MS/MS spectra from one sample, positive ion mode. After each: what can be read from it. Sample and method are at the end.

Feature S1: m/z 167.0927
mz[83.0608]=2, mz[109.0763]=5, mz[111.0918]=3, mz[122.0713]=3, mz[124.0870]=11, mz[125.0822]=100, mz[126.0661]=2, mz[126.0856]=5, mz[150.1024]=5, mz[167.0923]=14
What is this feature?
Likely formula C7H10N4O ([M+H]+, ion C7H11N4O+). Likely class: Organonitrogen compounds. Elutes at 372 s.
Peaks: 109.0763: C6H9N2+ (CH2N2O lost); 124.0870: C6H10N3+ (HNCO lost); 125.0822: C5H9N4+ (C2H2O lost); 167.0923: precursor
Ranked candidates for C7H10N4O [M+H]+: CC(=O)Nc1nc(C)nc(C)n1 (in silico), p=0.06; CC(=O)Nc1nnc(C)c(C)n1 (in silico), p=0.05; N-[6-(methylamino)pyrimidin-4-yl]acetamide, CNc1cc(NC(C)=O)ncn1, p=0.04; something else, p=0.85

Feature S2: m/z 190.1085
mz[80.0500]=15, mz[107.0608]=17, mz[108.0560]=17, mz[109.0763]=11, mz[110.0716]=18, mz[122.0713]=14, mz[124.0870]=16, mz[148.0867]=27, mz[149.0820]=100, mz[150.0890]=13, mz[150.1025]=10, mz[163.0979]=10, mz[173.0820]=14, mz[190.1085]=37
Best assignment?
The ion is C9H12N5+. Elutes at 370 s.
Peaks: 80.0500: C5H6N+; 107.0608: C6H7N2+ (C3H5N3 lost); 108.0560: C5H6N3+ (C4H6N2 lost); 109.0763: C6H9N2+ (C3H3N3 lost); 110.0716: C5H8N3+ (C4H4N2 lost); 122.0713: C6H8N3+ (C3H4N2 lost); 124.0870: C6H10N3+ (C3H2N2 lost); 148.0867: C8H10N3+ (CH2N2 lost); 149.0820: C7H9N4+ (C2H3N lost); 150.1025: C8H12N3+ (CN2 lost); 163.0979: C8H11N4+ (HCN lost); 173.0820: C9H9N4+ (NH3 lost); 190.1085: precursor

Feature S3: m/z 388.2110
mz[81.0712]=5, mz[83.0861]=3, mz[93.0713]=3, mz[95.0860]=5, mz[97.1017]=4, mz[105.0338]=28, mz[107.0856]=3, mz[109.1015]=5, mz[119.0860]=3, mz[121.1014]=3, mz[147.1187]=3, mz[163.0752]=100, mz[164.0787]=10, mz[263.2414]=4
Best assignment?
The ion is C22H30NO5+. Elutes at 321 s.
Peaks: 95.0860: C7H11+; 105.0338: C7H5O+; 109.1015: C8H13+; 163.0752: C10H11O2+

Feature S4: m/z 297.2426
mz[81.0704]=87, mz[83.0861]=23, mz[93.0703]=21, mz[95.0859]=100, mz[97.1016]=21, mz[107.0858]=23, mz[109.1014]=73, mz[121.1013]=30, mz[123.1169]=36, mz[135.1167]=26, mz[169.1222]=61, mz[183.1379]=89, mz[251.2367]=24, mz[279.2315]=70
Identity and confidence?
The ion is C18H33O3+. Elutes at 325 s.
Peaks: 81.0704: C6H9+; 83.0861: C6H11+; 93.0703: C7H9+; 95.0859: C7H11+; 97.1016: C7H13+; 107.0858: C8H11+; 109.1014: C8H13+; 123.1169: C9H15+; 135.1167: C10H15+; 169.1222: C10H17O2+; 183.1379: C11H19O2+; 251.2367: C17H31O+ (CH2O2 lost); 279.2315: C18H31O2+ (H2O lost)

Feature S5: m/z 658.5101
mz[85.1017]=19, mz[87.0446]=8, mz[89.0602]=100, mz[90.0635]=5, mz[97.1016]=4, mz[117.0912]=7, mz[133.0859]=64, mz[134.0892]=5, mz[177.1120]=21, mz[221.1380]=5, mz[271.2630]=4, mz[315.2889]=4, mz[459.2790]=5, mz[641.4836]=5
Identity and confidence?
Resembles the [M+NH4]+ spectrum of Polidocanol (CCCCCCCCCCCCOCCOCCOCCOCCOCCOCCOCCOCCOCCO, m/z 600.4681); the precursor differs by +C3H6O. That gives C33H68O11 ([M+NH4]+). The formula is firmer than the structure. Elutes at 336 s.
Peaks: 85.1017: C6H13+; 87.0446: C4H7O2+; 89.0602: C4H9O2+; 97.1016: C7H13+; 117.0912: C6H13O2+; 177.1120: C8H17O4+; 221.1380: C10H21O5+; 271.2630: C17H35O2+; 315.2889: C19H39O3+; 641.4836: C33H69O11+ (NH3 lost)

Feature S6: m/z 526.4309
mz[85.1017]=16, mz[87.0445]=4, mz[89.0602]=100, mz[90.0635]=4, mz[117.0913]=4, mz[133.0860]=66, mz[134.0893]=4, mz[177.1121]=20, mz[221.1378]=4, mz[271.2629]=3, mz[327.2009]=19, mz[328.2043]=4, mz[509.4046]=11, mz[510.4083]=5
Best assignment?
Likely formula C27H56O8 ([M+NH4]+, ion C27H60NO8+). Likely class: Organooxygen compounds. Elutes at 340 s.
Peaks: 85.1017: C6H13+; 327.2009: C14H31O8+; 509.4046: C27H57O8+ (NH3 lost)
Ranked candidates for C27H56O8 [M+NH4]+: CCCCCCCCCCCCCOCCOCCOCCOCCOCCOCCOCCO, p=0.19; CCCCCCCCCCCC(C)OCCOCCOCCOCCOCCOCCOCCO (in silico), p=0.10; something else, p=0.71

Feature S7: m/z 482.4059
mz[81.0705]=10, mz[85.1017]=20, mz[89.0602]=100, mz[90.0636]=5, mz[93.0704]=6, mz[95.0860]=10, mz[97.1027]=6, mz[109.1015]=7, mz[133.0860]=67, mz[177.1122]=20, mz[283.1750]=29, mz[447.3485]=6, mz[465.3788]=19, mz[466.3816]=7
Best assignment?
Likely formula C25H52O7 ([M+NH4]+, ion C25H56NO7+). Likely class: Organooxygen compounds. Elutes at 345 s.
Peaks: 81.0705: C6H9+; 85.1017: C6H13+; 93.0704: C7H9+; 95.0860: C7H11+; 109.1015: C8H13+; 283.1750: C12H27O7+; 465.3788: C25H53O7+ (NH3 lost)
Ranked candidates for C25H52O7 [M+NH4]+: CCCCCCCCCCCCCOCCOCCOCCOCCOCCOCCO, p=0.30; CC(C)CCCCCCCCCCOCCOCCOCCOCCOCCOCCO, p=0.09; something else, p=0.61

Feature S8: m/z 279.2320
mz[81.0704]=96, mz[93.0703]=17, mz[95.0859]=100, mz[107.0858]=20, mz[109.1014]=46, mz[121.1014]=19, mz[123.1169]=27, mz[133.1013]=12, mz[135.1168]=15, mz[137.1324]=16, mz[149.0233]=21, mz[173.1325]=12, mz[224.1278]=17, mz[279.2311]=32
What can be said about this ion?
The ion is C18H31O2+. Likely class: Fatty Acyls. Elutes at 313 s.
Peaks: 81.0704: C6H9+; 93.0703: C7H9+; 95.0859: C7H11+; 107.0858: C8H11+; 109.1014: C8H13+; 123.1169: C9H15+; 135.1168: C10H15+; 137.1324: C10H17+; 279.2311: precursor

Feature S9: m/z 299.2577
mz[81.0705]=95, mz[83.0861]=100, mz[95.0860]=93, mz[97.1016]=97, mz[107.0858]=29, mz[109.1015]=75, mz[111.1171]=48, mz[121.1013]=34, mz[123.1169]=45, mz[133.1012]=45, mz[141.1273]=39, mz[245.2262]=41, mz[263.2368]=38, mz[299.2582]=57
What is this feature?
The ion is C18H35O3+. Elutes at 331 s.
Peaks: 81.0705: C6H9+; 83.0861: C6H11+; 95.0860: C7H11+; 97.1016: C7H13+; 107.0858: C8H11+; 109.1015: C8H13+; 111.1171: C8H15+; 123.1169: C9H15+; 141.1273: C9H17O+; 245.2262: C18H29+ (3 H2O lost); 263.2368: C18H31O+ (2 H2O lost); 299.2582: precursor

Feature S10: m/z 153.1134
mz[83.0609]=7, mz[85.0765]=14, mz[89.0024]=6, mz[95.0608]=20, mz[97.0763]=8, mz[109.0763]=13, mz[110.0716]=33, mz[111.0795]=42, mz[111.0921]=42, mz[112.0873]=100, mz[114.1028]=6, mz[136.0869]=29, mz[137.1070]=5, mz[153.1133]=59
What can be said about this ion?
The ion is C7H13N4+. Elutes at 367 s.
Peaks: 83.0609: C4H7N2+ (C3H6N2 lost); 85.0765: C4H9N2+ (C3H4N2 lost); 95.0608: C5H7N2+ (C2H6N2 lost); 97.0763: C5H9N2+ (C2H4N2 lost); 109.0763: C6H9N2+ (CH4N2 lost); 110.0716: C5H8N3+ (C2H5N lost); 111.0921: C6H11N2+ (CH2N2 lost); 112.0873: C5H10N3+ (C2H3N lost); 114.1028: C5H12N3+ (C2HN lost); 136.0869: C7H10N3+ (NH3 lost); 153.1133: precursor

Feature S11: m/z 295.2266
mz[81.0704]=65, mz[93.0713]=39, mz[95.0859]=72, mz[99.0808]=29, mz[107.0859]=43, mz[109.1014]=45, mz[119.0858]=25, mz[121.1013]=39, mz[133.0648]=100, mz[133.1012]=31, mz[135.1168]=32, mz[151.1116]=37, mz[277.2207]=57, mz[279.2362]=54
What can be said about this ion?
Formula only (level 4): C18H30O3, [M+H]+. Elutes at 293 s.
Peaks: 81.0704: C6H9+; 95.0859: C7H11+; 99.0808: C6H11O+; 107.0859: C8H11+; 109.1014: C8H13+; 119.0858: C9H11+; 133.0648: C9H9O+; 135.1168: C10H15+; 151.1116: C10H15O+

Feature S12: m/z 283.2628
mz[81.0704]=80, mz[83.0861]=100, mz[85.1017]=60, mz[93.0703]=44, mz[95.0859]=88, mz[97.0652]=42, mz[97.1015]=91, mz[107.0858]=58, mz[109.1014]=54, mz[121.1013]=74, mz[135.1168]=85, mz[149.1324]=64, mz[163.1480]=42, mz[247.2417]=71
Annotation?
The ion is C18H35O2+. Elutes at 329 s.
Peaks: 81.0704: C6H9+; 83.0861: C6H11+; 85.1017: C6H13+; 93.0703: C7H9+; 95.0859: C7H11+; 97.0652: C6H9O+; 97.1015: C7H13+; 107.0858: C8H11+; 109.1014: C8H13+; 135.1168: C10H15+; 149.1324: C11H17+; 247.2417: C18H31+ (2 H2O lost)

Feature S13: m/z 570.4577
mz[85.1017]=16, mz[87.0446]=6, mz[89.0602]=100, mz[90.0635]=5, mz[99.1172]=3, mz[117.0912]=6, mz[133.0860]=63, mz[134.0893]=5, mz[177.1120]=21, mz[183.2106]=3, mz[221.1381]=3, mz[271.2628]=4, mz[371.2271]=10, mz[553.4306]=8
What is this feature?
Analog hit: Polidocanol | CCCCCCCCCCCCOCCOCCOCCOCCOCCOCCOCCOCCOCCO | [M+NH4]+ | delta -30.0106 | -CH2O. That gives C29H60O9 ([M+NH4]+). Treat the relationship as a lead only. Elutes at 340 s.
Peaks: 85.1017: C6H13+; 87.0446: C4H7O2+; 89.0602: C4H9O2+; 99.1172: C7H15+; 117.0912: C6H13O2+; 177.1120: C8H17O4+; 183.2106: C13H27+; 221.1381: C10H21O5+; 271.2628: C17H35O2+; 371.2271: C16H35O9+; 553.4306: C29H61O9+ (NH3 lost)

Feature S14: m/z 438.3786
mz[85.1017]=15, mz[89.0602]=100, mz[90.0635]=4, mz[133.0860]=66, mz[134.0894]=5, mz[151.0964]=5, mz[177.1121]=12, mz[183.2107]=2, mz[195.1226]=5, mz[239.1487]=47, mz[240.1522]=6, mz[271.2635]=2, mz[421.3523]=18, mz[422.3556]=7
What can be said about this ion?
Likely formula C23H48O6 ([M+NH4]+, ion C23H52NO6+). Likely class: Organooxygen compounds. Elutes at 340 s.
Peaks: 85.1017: C6H13+; 151.0964: C6H15O4+; 195.1226: C8H19O5+; 239.1487: C10H23O6+; 421.3523: C23H49O6+ (NH3 lost)
Ranked candidates for C23H48O6 [M+NH4]+: 2-[2-[2-[2-(2-tridecoxyethoxy)ethoxy]ethoxy]ethoxy]ethanol, CCCCCCCCCCCCCOCCOCCOCCOCCOCCO, p=0.30; something else, p=0.70

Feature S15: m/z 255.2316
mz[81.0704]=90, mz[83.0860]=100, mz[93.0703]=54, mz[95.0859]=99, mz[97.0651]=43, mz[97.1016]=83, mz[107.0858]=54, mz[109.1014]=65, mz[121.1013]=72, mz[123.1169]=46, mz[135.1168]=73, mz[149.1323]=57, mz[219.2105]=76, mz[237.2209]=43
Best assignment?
The ion is C16H31O2+. Likely class: Fatty Acyls. Elutes at 310 s.
Peaks: 81.0704: C6H9+; 83.0860: C6H11+; 93.0703: C7H9+; 95.0859: C7H11+; 97.0651: C6H9O+; 97.1016: C7H13+; 107.0858: C8H11+; 109.1014: C8H13+; 123.1169: C9H15+; 135.1168: C10H15+; 219.2105: C16H27+ (2 H2O lost); 237.2209: C16H29O+ (H2O lost)

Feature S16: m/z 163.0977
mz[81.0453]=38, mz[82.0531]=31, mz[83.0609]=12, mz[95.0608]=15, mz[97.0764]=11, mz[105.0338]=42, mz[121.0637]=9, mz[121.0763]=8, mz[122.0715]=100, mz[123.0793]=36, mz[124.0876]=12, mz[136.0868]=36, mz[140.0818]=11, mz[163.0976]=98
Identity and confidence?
The ion is C8H11N4+. Elutes at 373 s.
Peaks: 81.0453: C4H5N2+ (C4H6N2 lost); 83.0609: C4H7N2+ (C4H4N2 lost); 95.0608: C5H7N2+ (C3H4N2 lost); 97.0764: C5H9N2+ (C3H2N2 lost); 121.0763: C7H9N2+ (CH2N2 lost); 122.0715: C6H8N3+ (C2H3N lost); 124.0876: C6H10N3+ (C2HN lost); 136.0868: C7H10N3+ (HCN lost); 163.0976: precursor

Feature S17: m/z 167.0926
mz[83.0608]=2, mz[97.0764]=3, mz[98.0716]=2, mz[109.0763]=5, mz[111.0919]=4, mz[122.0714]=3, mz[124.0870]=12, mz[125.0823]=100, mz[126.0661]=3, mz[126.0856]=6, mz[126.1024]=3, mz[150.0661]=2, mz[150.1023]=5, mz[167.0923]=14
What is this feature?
Likely formula C7H10N4O ([M+H]+, ion C7H11N4O+). Likely class: Organonitrogen compounds. Elutes at 366 s.
Peaks: 109.0763: C6H9N2+ (CH2N2O lost); 124.0870: C6H10N3+ (HNCO lost); 125.0823: C5H9N4+ (C2H2O lost); 167.0923: precursor
Ranked candidates for C7H10N4O [M+H]+: CC(=O)Nc1nc(C)nc(C)n1 (in silico), p=0.06; CC(=O)Nc1nnc(C)c(C)n1 (in silico), p=0.05; N-[6-(methylamino)pyrimidin-4-yl]acetamide, CNc1cc(NC(C)=O)ncn1, p=0.04; something else, p=0.85

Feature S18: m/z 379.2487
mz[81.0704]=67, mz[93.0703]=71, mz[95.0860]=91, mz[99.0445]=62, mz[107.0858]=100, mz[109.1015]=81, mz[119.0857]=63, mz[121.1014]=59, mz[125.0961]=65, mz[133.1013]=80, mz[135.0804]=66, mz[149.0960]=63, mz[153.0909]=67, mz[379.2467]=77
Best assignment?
Likely formula C22H34O5 ([M+H]+, ion C22H35O5+). Elutes at 293 s.
Peaks: 81.0704: C6H9+; 93.0703: C7H9+; 95.0860: C7H11+; 99.0445: C5H7O2+; 107.0858: C8H11+; 109.1015: C8H13+; 119.0857: C9H11+; 153.0909: C9H13O2+; 379.2467: precursor

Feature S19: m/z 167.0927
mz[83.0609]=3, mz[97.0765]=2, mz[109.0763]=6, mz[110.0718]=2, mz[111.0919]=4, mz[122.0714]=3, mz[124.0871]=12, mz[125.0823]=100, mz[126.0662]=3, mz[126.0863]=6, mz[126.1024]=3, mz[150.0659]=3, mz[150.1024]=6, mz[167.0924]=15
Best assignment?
Likely formula C7H10N4O ([M+H]+, ion C7H11N4O+). Likely class: Organonitrogen compounds. Elutes at 359 s.
Peaks: 109.0763: C6H9N2+ (CH2N2O lost); 111.0919: C6H11N2+ (CN2O lost); 124.0871: C6H10N3+ (HNCO lost); 125.0823: C5H9N4+ (C2H2O lost); 167.0924: precursor
Ranked candidates for C7H10N4O [M+H]+: CC(=O)Nc1nc(C)nc(C)n1 (in silico), p=0.06; CC(=O)Nc1nnc(C)c(C)n1 (in silico), p=0.05; N-[6-(methylamino)pyrimidin-4-yl]acetamide, CNc1cc(NC(C)=O)ncn1, p=0.04; something else, p=0.85

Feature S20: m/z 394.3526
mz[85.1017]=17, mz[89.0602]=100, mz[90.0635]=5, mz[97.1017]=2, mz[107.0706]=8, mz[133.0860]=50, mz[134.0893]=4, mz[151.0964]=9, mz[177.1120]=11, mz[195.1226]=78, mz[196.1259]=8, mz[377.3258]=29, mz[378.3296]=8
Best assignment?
Likely formula C21H44O5 ([M+NH4]+, ion C21H48NO5+). Likely class: Organooxygen compounds. Elutes at 341 s.
Peaks: 85.1017: C6H13+; 107.0706: C4H11O3+; 151.0964: C6H15O4+; 195.1226: C8H19O5+; 377.3258: C21H45O5+ (NH3 lost)
Ranked candidates for C21H44O5 [M+NH4]+: 2-[2-[2-(2-tridecoxyethoxy)ethoxy]ethoxy]ethanol, CCCCCCCCCCCCCOCCOCCOCCOCCO, p=0.30; 2-[2-[2-[2-(11-methyldodecoxy)ethoxy]ethoxy]ethoxy]ethanol, CC(C)CCCCCCCCCCOCCOCCOCCOCCO, p=0.05; something else, p=0.65

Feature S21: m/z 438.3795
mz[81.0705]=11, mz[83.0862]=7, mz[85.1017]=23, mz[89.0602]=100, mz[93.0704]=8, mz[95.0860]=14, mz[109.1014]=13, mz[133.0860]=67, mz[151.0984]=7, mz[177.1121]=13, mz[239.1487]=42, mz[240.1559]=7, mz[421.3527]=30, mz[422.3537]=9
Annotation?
Likely formula C23H48O6 ([M+NH4]+, ion C23H52NO6+). Likely class: Organooxygen compounds. Elutes at 346 s.
Peaks: 81.0705: C6H9+; 83.0862: C6H11+; 85.1017: C6H13+; 93.0704: C7H9+; 95.0860: C7H11+; 109.1014: C8H13+; 239.1487: C10H23O6+; 421.3527: C23H49O6+ (NH3 lost)
Ranked candidates for C23H48O6 [M+NH4]+: 2-[2-[2-[2-(2-tridecoxyethoxy)ethoxy]ethoxy]ethoxy]ethanol, CCCCCCCCCCCCCOCCOCCOCCOCCOCCO, p=0.30; something else, p=0.70

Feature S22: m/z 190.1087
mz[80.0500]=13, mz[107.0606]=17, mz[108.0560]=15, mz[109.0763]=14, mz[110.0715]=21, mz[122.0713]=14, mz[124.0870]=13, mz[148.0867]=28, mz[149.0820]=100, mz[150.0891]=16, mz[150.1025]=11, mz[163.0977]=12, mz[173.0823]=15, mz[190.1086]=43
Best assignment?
The ion is C9H12N5+. Elutes at 365 s.
Peaks: 80.0500: C5H6N+; 107.0606: C6H7N2+ (C3H5N3 lost); 108.0560: C5H6N3+ (C4H6N2 lost); 109.0763: C6H9N2+ (C3H3N3 lost); 110.0715: C5H8N3+ (C4H4N2 lost); 122.0713: C6H8N3+ (C3H4N2 lost); 124.0870: C6H10N3+ (C3H2N2 lost); 148.0867: C8H10N3+ (CH2N2 lost); 149.0820: C7H9N4+ (C2H3N lost); 150.1025: C8H12N3+ (CN2 lost); 163.0977: C8H11N4+ (HCN lost); 173.0823: C9H9N4+ (NH3 lost); 190.1086: precursor

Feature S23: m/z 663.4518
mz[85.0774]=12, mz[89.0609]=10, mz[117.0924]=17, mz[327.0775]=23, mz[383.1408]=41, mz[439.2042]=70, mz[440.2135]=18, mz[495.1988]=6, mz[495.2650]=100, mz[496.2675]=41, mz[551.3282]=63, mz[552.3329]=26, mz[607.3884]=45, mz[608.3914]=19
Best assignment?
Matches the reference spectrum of Tris(2,4-di-tert-butylphenyl)phosphate. Formula C42H63O4P, ion [M+H]+, structure CC(C)(C)c1ccc(OP(=O)(Oc2ccc(C(C)(C)C)cc2C(C)(C)C)Oc2ccc(C(C)(C)C)cc2C(C)(C)C)c(C(C)(C)C)c1. Belongs to Organic phosphoric acids and derivatives. Elutes at 369 s.
Peaks: 327.0775: C18H16O4P+; 383.1408: C22H24O4P+; 439.2042: C26H32O4P+; 495.2650: C30H40O4P+; 551.3282: C34H48O4P+; 607.3884: C38H56O4P+ (C4H8 lost)

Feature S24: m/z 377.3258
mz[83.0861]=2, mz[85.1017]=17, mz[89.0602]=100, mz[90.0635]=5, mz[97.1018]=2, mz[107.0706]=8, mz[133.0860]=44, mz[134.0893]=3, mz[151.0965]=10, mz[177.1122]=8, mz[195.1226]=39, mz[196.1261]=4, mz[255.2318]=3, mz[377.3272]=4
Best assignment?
Likely formula C21H44O5 ([M+H]+, ion C21H45O5+). Likely class: Organooxygen compounds. Elutes at 340 s.
Peaks: 85.1017: C6H13+; 107.0706: C4H11O3+; 151.0965: C6H15O4+; 195.1226: C8H19O5+; 377.3272: precursor
Ranked candidates for C21H44O5 [M+H]+: 2-[2-[2-(2-tridecoxyethoxy)ethoxy]ethoxy]ethanol, CCCCCCCCCCCCCOCCOCCOCCOCCO, p=0.43; 2-[2-[2-[2-(11-methyldodecoxy)ethoxy]ethoxy]ethoxy]ethanol, CC(C)CCCCCCCCCCOCCOCCOCCOCCO, p=0.05; something else, p=0.52

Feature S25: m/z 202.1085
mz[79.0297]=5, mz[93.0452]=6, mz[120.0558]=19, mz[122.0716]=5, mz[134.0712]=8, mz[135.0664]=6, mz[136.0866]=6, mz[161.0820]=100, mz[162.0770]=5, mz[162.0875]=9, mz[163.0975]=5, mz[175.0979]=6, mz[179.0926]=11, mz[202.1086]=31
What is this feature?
The ion is C10H12N5+. Elutes at 368 s.
Peaks: 79.0297: C4H3N2+; 93.0452: C5H5N2+; 120.0558: C6H6N3+ (C4H6N2 lost); 122.0716: C6H8N3+ (C4H4N2 lost); 134.0712: C7H8N3+ (C3H4N2 lost); 136.0866: C7H10N3+ (C3H2N2 lost); 161.0820: C8H9N4+ (C2H3N lost); 162.0770: C7H8N5+ (C3H4 lost); 163.0975: C8H11N4+ (C2HN lost); 175.0979: C9H11N4+ (HCN lost); 202.1086: precursor

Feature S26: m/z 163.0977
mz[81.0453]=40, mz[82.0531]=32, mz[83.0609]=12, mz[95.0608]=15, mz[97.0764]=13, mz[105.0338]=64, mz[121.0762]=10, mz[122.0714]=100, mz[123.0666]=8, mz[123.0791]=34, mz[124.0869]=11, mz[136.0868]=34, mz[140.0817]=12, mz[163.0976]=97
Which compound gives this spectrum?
The ion is C8H11N4+. Elutes at 361 s.
Peaks: 81.0453: C4H5N2+ (C4H6N2 lost); 83.0609: C4H7N2+ (C4H4N2 lost); 95.0608: C5H7N2+ (C3H4N2 lost); 97.0764: C5H9N2+ (C3H2N2 lost); 121.0762: C7H9N2+ (CH2N2 lost); 122.0714: C6H8N3+ (C2H3N lost); 124.0869: C6H10N3+ (C2HN lost); 136.0868: C7H10N3+ (HCN lost); 163.0976: precursor

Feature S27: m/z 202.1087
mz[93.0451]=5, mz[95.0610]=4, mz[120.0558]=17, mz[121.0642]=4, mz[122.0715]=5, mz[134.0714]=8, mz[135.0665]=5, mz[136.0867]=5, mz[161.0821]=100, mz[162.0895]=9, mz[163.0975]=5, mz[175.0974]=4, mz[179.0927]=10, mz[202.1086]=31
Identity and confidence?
The ion is C10H12N5+. Elutes at 356 s.
Peaks: 93.0451: C5H5N2+; 120.0558: C6H6N3+ (C4H6N2 lost); 122.0715: C6H8N3+ (C4H4N2 lost); 134.0714: C7H8N3+ (C3H4N2 lost); 136.0867: C7H10N3+ (C3H2N2 lost); 161.0821: C8H9N4+ (C2H3N lost); 163.0975: C8H11N4+ (C2HN lost); 202.1086: precursor

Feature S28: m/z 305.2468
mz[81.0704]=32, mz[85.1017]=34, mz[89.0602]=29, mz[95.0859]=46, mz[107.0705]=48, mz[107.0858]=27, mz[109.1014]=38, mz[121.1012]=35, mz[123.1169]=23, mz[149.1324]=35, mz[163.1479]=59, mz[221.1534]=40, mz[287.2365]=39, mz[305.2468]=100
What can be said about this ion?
The ion is C20H33O2+. Elutes at 336 s.
Peaks: 81.0704: C6H9+; 85.1017: C6H13+; 95.0859: C7H11+; 107.0858: C8H11+; 109.1014: C8H13+; 123.1169: C9H15+; 149.1324: C11H17+; 163.1479: C12H19+; 221.1534: C14H21O2+ (C6H12 lost); 287.2365: C20H31O+ (H2O lost); 305.2468: precursor

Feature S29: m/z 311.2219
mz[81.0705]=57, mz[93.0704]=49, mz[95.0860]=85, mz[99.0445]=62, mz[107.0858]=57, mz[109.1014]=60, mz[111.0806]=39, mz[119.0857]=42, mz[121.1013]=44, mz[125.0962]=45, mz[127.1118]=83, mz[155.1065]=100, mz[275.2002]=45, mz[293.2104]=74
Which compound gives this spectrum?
The ion is C18H31O4+. Elutes at 283 s.
Peaks: 81.0705: C6H9+; 93.0704: C7H9+; 95.0860: C7H11+; 99.0445: C5H7O2+; 107.0858: C8H11+; 109.1014: C8H13+; 111.0806: C7H11O+; 119.0857: C9H11+; 127.1118: C8H15O+; 155.1065: C9H15O2+; 275.2002: C18H27O2+ (2 H2O lost); 293.2104: C18H29O3+ (H2O lost)

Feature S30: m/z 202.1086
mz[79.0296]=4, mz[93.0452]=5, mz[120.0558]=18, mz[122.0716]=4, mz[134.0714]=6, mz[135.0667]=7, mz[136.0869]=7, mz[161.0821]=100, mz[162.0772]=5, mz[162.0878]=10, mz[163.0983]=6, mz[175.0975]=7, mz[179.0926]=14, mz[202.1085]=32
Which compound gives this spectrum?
The ion is C10H12N5+. Elutes at 362 s.
Peaks: 79.0296: C4H3N2+; 93.0452: C5H5N2+; 120.0558: C6H6N3+ (C4H6N2 lost); 122.0716: C6H8N3+ (C4H4N2 lost); 134.0714: C7H8N3+ (C3H4N2 lost); 136.0869: C7H10N3+ (C3H2N2 lost); 161.0821: C8H9N4+ (C2H3N lost); 162.0772: C7H8N5+ (C3H4 lost); 163.0983: C8H11N4+ (C2HN lost); 175.0975: C9H11N4+ (HCN lost); 202.1085: precursor

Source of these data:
Listed for the study as a whole: Homo sapiens, environmental samples
Instrument: Orbitrap (Q-Exactive)
Study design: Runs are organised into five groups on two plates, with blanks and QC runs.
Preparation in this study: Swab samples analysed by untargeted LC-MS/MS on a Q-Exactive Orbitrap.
Sample metadata: material: swab
Repository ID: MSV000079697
